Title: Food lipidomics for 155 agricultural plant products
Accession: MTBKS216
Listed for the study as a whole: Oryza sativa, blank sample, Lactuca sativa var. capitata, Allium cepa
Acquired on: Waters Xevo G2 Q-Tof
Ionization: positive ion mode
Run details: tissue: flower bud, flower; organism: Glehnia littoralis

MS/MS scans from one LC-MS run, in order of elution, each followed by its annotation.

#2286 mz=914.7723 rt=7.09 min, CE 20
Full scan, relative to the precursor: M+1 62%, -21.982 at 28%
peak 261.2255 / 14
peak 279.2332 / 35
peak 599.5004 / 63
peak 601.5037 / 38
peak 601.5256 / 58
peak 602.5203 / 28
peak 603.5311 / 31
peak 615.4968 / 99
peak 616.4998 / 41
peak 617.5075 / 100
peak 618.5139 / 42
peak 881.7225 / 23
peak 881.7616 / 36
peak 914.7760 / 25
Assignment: Ion formula C57H104NO7+; adduct and structure open. Class: Glycerolipids.
Annotated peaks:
- 279.2332 C18H31O2+
- 601.5037 C35H69O7+
- 601.5256 C39H69O4+
- 602.5203 C38H68NO4+
- 615.4968 C39H67O5+
- 914.7760 C57H104NO7+ (precursor)

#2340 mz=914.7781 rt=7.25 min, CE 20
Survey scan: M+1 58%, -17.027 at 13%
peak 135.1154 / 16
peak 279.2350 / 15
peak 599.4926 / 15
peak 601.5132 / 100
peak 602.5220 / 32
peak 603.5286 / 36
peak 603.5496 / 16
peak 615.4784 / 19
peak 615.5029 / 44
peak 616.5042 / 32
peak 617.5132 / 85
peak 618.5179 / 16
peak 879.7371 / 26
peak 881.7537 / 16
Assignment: Ion formula C57H104NO7+; adduct and structure open. Class: Glycerolipids.
Annotated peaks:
- 279.2350 C18H31O2+
- 599.4926 C35H67O7+
- 602.5220 C38H68NO4+
- 615.5029 C39H67O5+
- 617.5132 C39H69O5+

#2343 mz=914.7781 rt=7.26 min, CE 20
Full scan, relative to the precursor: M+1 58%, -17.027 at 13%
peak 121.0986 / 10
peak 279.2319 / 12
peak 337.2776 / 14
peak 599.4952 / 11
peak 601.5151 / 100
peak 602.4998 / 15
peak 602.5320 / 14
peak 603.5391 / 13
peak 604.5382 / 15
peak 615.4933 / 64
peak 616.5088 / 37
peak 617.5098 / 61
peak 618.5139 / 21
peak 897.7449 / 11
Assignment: Ion formula C57H104NO7+; adduct and structure open.
Annotated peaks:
- 279.2319 C18H31O2+
- 337.2776 C21H37O3+
- 599.4952 C35H67O7+
- 602.4998 C34H68NO7+
- 603.5391 C39H71O4+
- 604.5382 C38H70NO4+

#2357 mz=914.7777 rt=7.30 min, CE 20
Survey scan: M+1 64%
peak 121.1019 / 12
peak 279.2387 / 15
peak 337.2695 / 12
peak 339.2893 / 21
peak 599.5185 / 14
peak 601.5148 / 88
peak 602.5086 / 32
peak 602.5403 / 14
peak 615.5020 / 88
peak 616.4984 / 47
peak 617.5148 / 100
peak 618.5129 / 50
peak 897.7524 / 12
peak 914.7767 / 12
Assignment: Ion formula C57H104NO7+; adduct and structure open. Class: Glycerolipids.
Annotated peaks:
- 121.1019 C9H13+
- 339.2893 C21H39O3+
- 602.5403 C35H72NO6+
- 615.5020 C39H67O5+
- 616.4984 C38H66NO5+
- 617.5148 C39H69O5+
- 618.5129 C38H68NO5+
- 897.7524 C57H101O7+ loss of NH3
- 914.7767 C57H104NO7+ (precursor)

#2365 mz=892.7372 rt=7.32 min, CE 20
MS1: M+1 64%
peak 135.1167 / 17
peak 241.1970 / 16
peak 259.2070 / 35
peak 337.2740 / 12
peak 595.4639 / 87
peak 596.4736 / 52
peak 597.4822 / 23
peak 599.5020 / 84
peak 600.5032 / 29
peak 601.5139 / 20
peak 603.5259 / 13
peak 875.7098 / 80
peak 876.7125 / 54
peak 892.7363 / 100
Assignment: Ion formula C57H98NO6+; adduct and structure open. Class: Glycerolipids.
Annotated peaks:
- 135.1167 C10H15+
- 241.1970 C18H25+
- 259.2070 C18H27O+
- 337.2740 C21H37O3+
- 596.4736 C38H62NO4+
- 599.5020 C39H67O4+
- 875.7098 C57H95O6+ loss of NH3
- 876.7125 C56H94NO6+ loss of CH4
- 892.7363 C57H98NO6+ (precursor)

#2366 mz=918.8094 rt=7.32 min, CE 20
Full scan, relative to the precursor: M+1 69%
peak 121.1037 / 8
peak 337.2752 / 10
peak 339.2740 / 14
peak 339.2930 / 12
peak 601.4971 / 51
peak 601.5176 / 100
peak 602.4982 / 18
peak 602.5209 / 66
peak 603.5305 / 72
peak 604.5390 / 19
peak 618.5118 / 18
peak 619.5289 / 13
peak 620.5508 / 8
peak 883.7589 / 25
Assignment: Ion formula C57H108NO7+; adduct and structure open. Class: Glycerolipids.
Annotated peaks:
- 337.2752 C21H37O3+
- 339.2930 C21H39O3+
- 601.5176 C39H69O4+
- 602.5209 C38H68NO4+
- 618.5118 C38H68NO5+
- 619.5289 C39H71O5+
- 620.5508 C35H74NO7+

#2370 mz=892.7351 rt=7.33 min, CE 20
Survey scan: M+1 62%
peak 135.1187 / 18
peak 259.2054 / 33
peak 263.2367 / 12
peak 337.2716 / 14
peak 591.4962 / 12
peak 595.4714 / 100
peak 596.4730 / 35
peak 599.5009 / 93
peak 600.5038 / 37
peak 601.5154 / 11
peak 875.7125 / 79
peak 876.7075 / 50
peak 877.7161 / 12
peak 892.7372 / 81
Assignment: Ion formula C57H98NO6+; adduct and structure open. Class: Glycerolipids.
Annotated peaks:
- 135.1187 C10H15+
- 259.2054 C18H27O+
- 263.2367 C18H31O+
- 591.4962 C37H67O5+
- 595.4714 C39H63O4+
- 599.5009 C39H67O4+
- 875.7125 C57H95O6+ loss of NH3
- 876.7075 C56H94NO6+ loss of CH4
- 892.7372 C57H98NO6+ (precursor)

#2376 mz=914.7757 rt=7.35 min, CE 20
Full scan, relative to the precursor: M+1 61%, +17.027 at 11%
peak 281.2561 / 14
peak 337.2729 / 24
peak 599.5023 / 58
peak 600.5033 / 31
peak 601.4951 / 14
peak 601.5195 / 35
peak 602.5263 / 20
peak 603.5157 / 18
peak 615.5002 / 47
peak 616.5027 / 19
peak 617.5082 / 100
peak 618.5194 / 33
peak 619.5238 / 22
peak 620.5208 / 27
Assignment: Ion formula C57H104NO7+; adduct and structure open. Class: Glycerolipids.
Annotated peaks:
- 337.2729 C21H37O3+
- 599.5023 C39H67O4+
- 600.5033 C38H66NO4+
- 601.5195 C39H69O4+
- 615.5002 C39H67O5+

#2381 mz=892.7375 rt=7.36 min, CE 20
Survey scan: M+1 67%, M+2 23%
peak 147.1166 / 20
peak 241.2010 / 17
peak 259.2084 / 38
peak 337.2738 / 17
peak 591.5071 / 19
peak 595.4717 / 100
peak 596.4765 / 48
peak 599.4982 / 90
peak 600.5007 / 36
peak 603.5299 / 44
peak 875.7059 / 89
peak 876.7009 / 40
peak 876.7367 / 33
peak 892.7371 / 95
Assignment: Ion formula C57H98NO6+; adduct and structure open. Class: Glycerolipids.
Annotated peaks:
- 147.1166 C11H15+
- 259.2084 C18H27O+
- 337.2738 C21H37O3+
- 595.4717 C39H63O4+
- 892.7371 C57H98NO6+ (precursor)

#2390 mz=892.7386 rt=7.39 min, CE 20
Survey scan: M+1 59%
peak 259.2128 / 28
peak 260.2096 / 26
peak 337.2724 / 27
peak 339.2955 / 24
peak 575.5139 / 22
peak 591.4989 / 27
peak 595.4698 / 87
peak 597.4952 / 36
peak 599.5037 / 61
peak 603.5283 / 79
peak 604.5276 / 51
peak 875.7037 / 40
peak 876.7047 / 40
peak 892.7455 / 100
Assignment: Ion formula C57H98NO6+; adduct and structure open. Class: Glycerolipids.
Annotated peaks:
- 337.2724 C21H37O3+
- 591.4989 C37H67O5+
- 595.4698 C39H63O4+
- 597.4952 C39H65O4+
- 599.5037 C39H67O4+
- 604.5276 C38H70NO4+
- 876.7047 C56H94NO6+ loss of CH4
- 892.7455 C57H98NO6+ (precursor)

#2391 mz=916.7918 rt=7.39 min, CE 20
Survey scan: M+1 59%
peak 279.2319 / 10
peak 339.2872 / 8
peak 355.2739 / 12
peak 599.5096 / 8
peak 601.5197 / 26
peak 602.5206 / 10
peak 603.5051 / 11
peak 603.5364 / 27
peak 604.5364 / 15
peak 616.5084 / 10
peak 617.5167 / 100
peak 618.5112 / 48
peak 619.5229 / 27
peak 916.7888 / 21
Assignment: Ion formula C57H106NO7+; adduct and structure open. Class: Glycerolipids.
Annotated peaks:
- 279.2319 C18H31O2+
- 599.5096 C39H67O4+
- 601.5197 C39H69O4+
- 603.5051 C38H67O5+
- 603.5364 C39H71O4+
- 604.5364 C38H70NO4+
- 617.5167 C39H69O5+
- 618.5112 C38H68NO5+

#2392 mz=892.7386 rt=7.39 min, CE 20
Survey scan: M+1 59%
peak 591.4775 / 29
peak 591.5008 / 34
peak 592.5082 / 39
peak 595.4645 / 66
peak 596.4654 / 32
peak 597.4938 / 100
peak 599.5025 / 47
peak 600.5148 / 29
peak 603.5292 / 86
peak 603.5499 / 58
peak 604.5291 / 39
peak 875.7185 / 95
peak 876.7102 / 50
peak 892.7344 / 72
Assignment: Ion formula C57H98NO6+; adduct and structure open. Class: Glycerolipids.
Annotated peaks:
- 591.4775 C40H63O3+
- 591.5008 C37H67O5+
- 592.5082 C40H66NO2+
- 597.4938 C39H65O4+
- 599.5025 C39H67O4+
- 600.5148 C42H66NO+
- 603.5499 C43H71O+
- 604.5291 C38H70NO4+
- 875.7185 C57H95O6+ loss of NH3
- 876.7102 C56H94NO6+ loss of CH4
- 892.7344 C57H98NO6+ (precursor)

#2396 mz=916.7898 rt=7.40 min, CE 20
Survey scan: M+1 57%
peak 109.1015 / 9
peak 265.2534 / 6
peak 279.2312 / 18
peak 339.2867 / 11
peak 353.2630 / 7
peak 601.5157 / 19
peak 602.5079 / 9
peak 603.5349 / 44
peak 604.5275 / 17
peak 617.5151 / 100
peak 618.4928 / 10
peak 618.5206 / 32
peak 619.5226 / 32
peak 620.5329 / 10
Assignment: Ion formula C57H106NO7+; adduct and structure open. Class: Glycerolipids.
Annotated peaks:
- 109.1015 C8H13+
- 265.2534 C18H33O+
- 279.2312 C18H31O2+
- 603.5349 C39H71O4+
- 604.5275 C38H70NO4+
- 617.5151 C39H69O5+
- 620.5329 C38H70NO5+

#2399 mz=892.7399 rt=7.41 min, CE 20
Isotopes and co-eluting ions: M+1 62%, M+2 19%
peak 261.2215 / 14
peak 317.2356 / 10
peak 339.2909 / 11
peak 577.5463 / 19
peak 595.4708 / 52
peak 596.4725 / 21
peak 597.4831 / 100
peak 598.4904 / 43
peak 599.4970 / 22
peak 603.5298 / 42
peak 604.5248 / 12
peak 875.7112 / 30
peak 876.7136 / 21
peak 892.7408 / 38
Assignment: Ion formula C57H98NO6+; adduct and structure open.
Annotated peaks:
- 261.2215 C18H29O+
- 317.2356 C17H33O5+
- 339.2909 C21H39O3+
- 595.4708 C39H63O4+
- 598.4904 C38H64NO4+
- 875.7112 C57H95O6+ loss of NH3
- 876.7136 C56H94NO6+ loss of CH4
- 892.7408 C57H98NO6+ (precursor)

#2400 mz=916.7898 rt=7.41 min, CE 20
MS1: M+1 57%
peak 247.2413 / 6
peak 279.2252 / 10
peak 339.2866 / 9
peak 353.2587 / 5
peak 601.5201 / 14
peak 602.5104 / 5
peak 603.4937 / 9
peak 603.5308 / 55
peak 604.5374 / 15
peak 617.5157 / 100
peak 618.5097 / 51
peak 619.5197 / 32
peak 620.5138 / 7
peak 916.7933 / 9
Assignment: Ion formula C57H106NO7+; adduct and structure open.
Annotated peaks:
- 247.2413 C18H31+
- 601.5201 C39H69O4+
- 604.5374 C38H70NO4+
- 617.5157 C39H69O5+
- 618.5097 C38H68NO5+
- 916.7933 C57H106NO7+ (precursor)

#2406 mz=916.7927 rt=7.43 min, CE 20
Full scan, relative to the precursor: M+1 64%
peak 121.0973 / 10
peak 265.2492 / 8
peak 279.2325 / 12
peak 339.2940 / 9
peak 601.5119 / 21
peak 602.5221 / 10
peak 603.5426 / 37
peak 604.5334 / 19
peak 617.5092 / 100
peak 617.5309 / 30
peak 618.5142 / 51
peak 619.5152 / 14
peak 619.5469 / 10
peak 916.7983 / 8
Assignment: Ion formula C57H106NO7+; adduct and structure open. Class: Glycerolipids.
Annotated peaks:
- 279.2325 C18H31O2+
- 601.5119 C35H69O7+
- 602.5221 C38H68NO4+
- 603.5426 C39H71O4+
- 604.5334 C38H70NO4+
- 618.5142 C38H68NO5+
- 916.7983 C57H106NO7+ (precursor)

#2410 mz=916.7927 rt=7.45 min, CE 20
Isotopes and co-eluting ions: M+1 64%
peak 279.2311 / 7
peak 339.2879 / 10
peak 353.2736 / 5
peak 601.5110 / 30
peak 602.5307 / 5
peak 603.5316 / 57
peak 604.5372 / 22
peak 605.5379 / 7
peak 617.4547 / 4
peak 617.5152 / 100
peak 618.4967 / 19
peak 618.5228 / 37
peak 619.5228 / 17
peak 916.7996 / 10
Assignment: Ion formula C57H106NO7+; adduct and structure open. Class: Glycerolipids.
Annotated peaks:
- 279.2311 C18H31O2+
- 339.2879 C21H39O3+
- 601.5110 C35H69O7+
- 617.5152 C39H69O5+
- 916.7996 C57H106NO7+ (precursor)

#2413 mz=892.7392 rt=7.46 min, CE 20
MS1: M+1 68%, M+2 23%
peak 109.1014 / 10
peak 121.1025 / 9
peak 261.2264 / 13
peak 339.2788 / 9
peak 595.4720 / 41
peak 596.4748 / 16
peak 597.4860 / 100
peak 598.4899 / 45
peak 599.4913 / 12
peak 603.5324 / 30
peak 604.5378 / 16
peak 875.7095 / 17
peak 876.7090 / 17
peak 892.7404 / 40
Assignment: Ion formula C57H98NO6+; adduct and structure open. Class: Glycerolipids.
Annotated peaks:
- 109.1014 C8H13+
- 121.1025 C9H13+
- 595.4720 C39H63O4+
- 597.4860 C39H65O4+
- 603.5324 C39H71O4+
- 604.5378 C38H70NO4+
- 875.7095 C57H95O6+ loss of NH3
- 876.7090 C56H94NO6+ loss of CH4
- 892.7404 C57H98NO6+ (precursor)

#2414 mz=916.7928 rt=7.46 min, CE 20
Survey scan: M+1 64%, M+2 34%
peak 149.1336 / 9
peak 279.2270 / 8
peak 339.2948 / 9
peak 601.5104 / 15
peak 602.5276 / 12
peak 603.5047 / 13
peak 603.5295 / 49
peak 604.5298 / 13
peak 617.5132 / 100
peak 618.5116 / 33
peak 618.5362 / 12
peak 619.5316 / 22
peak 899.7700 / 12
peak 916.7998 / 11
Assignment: Ion formula C57H106NO7+; adduct and structure open. Class: Glycerolipids.
Annotated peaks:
- 149.1336 C11H17+
- 601.5104 C35H69O7+
- 603.5047 C38H67O5+
- 604.5298 C38H70NO4+
- 617.5132 C39H69O5+
- 618.5116 C38H68NO5+
- 618.5362 C35H72NO7+
- 619.5316 C39H71O5+
- 899.7700 C57H103O7+ loss of NH3
- 916.7998 C57H106NO7+ (precursor)

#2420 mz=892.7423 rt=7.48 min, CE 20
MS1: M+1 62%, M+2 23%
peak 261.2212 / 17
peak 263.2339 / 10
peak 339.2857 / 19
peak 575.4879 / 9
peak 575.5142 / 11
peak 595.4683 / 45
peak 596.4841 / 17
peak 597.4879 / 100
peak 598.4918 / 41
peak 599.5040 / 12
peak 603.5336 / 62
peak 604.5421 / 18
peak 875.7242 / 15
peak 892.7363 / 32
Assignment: Ion formula C57H98NO6+; adduct and structure open. Class: Glycerolipids.
Annotated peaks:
- 261.2212 C18H29O+
- 575.4879 C40H63O2+
- 597.4879 C39H65O4+
- 599.5040 C39H67O4+
- 603.5336 C39H71O4+
- 875.7242 C57H95O6+ loss of NH3
- 892.7363 C57H98NO6+ (precursor)

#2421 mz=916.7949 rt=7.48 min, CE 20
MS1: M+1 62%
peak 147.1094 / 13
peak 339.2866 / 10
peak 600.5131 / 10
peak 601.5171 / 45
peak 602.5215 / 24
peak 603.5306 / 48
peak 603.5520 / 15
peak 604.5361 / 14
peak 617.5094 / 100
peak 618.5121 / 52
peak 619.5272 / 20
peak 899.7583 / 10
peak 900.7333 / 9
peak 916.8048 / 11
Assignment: Ion formula C57H106NO7+; adduct and structure open. Class: Glycerolipids.
Annotated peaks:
- 601.5171 C39H69O4+
- 602.5215 C38H68NO4+
- 618.5121 C38H68NO5+
- 619.5272 C39H71O5+
- 916.8048 C57H106NO7+ (precursor)

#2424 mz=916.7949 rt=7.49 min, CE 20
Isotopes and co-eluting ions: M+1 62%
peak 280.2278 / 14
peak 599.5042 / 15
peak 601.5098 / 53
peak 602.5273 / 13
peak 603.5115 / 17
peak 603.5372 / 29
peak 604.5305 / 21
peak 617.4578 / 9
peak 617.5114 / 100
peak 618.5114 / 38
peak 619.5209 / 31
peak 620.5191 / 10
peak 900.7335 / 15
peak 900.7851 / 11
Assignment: Ion formula C57H106NO7+; adduct and structure open. Class: Glycerolipids.
Annotated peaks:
- 280.2278 C17H30NO2+
- 599.5042 C39H67O4+
- 601.5098 C35H69O7+
- 603.5372 C39H71O4+
- 604.5305 C38H70NO4+
- 617.5114 C39H69O5+
- 618.5114 C38H68NO5+

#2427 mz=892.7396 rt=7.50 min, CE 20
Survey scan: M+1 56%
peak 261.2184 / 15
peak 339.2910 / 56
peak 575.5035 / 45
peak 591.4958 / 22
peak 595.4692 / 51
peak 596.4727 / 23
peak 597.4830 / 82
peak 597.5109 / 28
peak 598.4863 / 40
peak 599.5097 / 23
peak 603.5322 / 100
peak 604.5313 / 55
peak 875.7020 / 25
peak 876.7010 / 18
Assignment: Ion formula C57H98NO6+; adduct and structure open. Class: Glycerolipids.
Annotated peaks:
- 339.2910 C21H39O3+
- 575.5035 C37H67O4+
- 591.4958 C37H67O5+
- 597.5109 C36H69O6+
- 599.5097 C39H67O4+
- 603.5322 C39H71O4+
- 604.5313 C38H70NO4+

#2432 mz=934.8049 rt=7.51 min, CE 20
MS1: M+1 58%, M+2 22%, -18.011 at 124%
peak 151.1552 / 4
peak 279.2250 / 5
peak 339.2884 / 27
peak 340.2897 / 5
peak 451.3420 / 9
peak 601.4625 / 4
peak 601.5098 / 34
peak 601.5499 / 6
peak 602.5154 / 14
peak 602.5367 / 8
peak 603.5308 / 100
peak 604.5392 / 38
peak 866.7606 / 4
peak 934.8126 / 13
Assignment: Ion formula C57H108NO8+; adduct and structure open. Class: Glycerolipids.
Annotated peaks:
- 339.2884 C21H39O3+
- 601.5098 C35H69O7+
- 602.5367 C35H72NO6+
- 934.8126 C57H108NO8+ (precursor)

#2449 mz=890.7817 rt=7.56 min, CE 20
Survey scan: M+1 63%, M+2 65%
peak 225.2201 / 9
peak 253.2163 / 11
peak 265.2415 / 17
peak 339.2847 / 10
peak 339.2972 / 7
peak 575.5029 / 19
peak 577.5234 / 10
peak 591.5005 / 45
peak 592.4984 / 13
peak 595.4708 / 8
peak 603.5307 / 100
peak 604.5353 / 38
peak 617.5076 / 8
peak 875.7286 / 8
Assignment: Ion formula C55H104NO7+; adduct and structure open. Class: Glycerolipids.
Annotated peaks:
- 253.2163 C16H29O2+
- 575.5029 C37H67O4+
- 577.5234 C37H69O4+
- 591.5005 C37H67O5+
- 592.4984 C36H66NO5+

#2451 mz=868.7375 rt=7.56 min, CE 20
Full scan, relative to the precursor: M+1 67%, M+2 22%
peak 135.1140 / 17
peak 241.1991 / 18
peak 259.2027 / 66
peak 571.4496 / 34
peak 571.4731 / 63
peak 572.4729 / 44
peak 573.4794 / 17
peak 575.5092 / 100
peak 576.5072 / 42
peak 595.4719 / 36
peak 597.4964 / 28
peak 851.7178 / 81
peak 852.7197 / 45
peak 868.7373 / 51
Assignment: Ion formula C55H98NO6+; adduct and structure open. Class: Glycerolipids.
Annotated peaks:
- 571.4731 C37H63O4+
- 572.4729 C36H62NO4+
- 575.5092 C37H67O4+
- 595.4719 C39H63O4+
- 597.4964 C39H65O4+
- 851.7178 C55H95O6+ loss of NH3
- 852.7197 C54H94NO6+ loss of CH4
- 868.7373 C55H98NO6+ (precursor)

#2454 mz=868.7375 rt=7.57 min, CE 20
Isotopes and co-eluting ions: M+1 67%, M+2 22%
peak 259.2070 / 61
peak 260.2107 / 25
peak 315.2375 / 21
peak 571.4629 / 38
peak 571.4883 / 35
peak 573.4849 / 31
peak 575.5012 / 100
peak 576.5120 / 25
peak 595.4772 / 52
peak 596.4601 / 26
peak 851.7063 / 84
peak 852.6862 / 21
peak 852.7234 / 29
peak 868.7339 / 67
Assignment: The ion is best explained as C55H98NO6+.
Annotated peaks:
- 259.2070 C18H27O+
- 575.5012 C37H67O4+
- 576.5120 C40H66NO+
- 595.4772 C39H63O4+
- 868.7339 C55H98NO6+ (precursor)

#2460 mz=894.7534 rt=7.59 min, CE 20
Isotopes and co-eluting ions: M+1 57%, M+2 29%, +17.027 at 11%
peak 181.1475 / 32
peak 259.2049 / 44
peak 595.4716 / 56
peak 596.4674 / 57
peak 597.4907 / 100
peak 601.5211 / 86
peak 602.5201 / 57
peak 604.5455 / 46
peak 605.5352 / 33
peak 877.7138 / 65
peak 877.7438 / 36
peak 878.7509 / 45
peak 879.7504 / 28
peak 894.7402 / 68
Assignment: Ion formula C57H100NO6+; adduct and structure open. Class: Glycerolipids.
Annotated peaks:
- 259.2049 C18H27O+
- 595.4716 C39H63O4+
- 596.4674 C38H62NO4+
- 597.4907 C39H65O4+
- 601.5211 C39H69O4+
- 602.5201 C38H68NO4+
- 604.5455 C42H70NO+
- 605.5352 C42H69O2+

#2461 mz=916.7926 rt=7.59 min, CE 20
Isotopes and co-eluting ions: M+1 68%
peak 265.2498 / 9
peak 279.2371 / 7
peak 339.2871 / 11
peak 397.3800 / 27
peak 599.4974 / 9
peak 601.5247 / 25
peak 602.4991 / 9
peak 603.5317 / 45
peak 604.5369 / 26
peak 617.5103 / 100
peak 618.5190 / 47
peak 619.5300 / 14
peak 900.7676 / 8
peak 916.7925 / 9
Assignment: Ion formula C57H106NO7+; adduct and structure open. Class: Glycerolipids.
Annotated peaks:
- 601.5247 C39H69O4+
- 602.4991 C34H68NO7+
- 604.5369 C38H70NO4+
- 619.5300 C39H71O5+
- 900.7676 C56H102NO7+ loss of CH4
- 916.7925 C57H106NO7+ (precursor)

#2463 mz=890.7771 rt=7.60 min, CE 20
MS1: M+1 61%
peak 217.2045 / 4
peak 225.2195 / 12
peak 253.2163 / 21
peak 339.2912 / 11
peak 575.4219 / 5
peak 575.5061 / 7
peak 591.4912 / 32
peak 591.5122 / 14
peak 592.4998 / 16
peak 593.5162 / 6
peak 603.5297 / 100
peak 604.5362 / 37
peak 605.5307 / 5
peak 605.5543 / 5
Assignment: Ion formula C55H104NO7+; adduct and structure open. Class: Glycerolipids.
Annotated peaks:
- 253.2163 C16H29O2+
- 339.2912 C21H39O3+
- 575.5061 C37H67O4+
- 592.4998 C36H66NO5+
- 593.5162 C37H69O5+
- 604.5362 C38H70NO4+
- 605.5543 C39H73O4+

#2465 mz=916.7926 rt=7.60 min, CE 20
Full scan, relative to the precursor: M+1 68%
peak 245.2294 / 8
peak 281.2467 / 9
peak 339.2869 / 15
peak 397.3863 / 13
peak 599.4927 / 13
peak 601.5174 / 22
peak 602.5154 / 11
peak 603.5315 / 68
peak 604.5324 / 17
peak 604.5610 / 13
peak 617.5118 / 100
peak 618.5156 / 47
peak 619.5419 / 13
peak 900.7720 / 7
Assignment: Ion formula C57H106NO7+; adduct and structure open. Class: Glycerolipids.
Annotated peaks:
- 245.2294 C18H29+
- 281.2467 C18H33O2+
- 397.3863 C29H49+
- 599.4927 C35H67O7+
- 601.5174 C39H69O4+
- 602.5154 C38H68NO4+
- 617.5118 C39H69O5+
- 900.7720 C56H102NO7+ loss of CH4

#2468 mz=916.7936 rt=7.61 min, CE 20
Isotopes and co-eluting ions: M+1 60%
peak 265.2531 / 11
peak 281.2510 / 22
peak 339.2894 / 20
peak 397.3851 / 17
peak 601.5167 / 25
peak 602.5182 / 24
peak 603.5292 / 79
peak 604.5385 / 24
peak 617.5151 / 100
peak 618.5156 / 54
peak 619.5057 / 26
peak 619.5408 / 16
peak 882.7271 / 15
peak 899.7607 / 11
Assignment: Ion formula C57H106NO7+; adduct and structure open. Class: Glycerolipids.
Annotated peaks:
- 265.2531 C18H33O+
- 281.2510 C18H33O2+
- 339.2894 C21H39O3+
- 397.3851 C29H49+
- 601.5167 C39H69O4+
- 602.5182 C38H68NO4+
- 604.5385 C38H70NO4+
- 617.5151 C39H69O5+
- 618.5156 C38H68NO5+

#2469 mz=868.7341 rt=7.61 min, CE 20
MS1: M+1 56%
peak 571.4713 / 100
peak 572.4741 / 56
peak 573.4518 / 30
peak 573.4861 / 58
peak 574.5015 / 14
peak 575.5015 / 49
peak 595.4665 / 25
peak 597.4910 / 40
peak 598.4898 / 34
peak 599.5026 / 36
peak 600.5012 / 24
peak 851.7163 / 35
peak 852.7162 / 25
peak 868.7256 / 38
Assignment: Ion formula C55H98NO6+; adduct and structure open. Class: Glycerolipids.
Annotated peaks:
- 571.4713 C37H63O4+
- 572.4741 C36H62NO4+
- 573.4518 C36H61O5+
- 573.4861 C37H65O4+
- 575.5015 C37H67O4+
- 597.4910 C39H65O4+
- 598.4898 C38H64NO4+
- 599.5026 C39H67O4+
- 600.5012 C38H66NO4+
- 851.7163 C55H95O6+ loss of NH3
- 852.7162 C54H94NO6+ loss of CH4
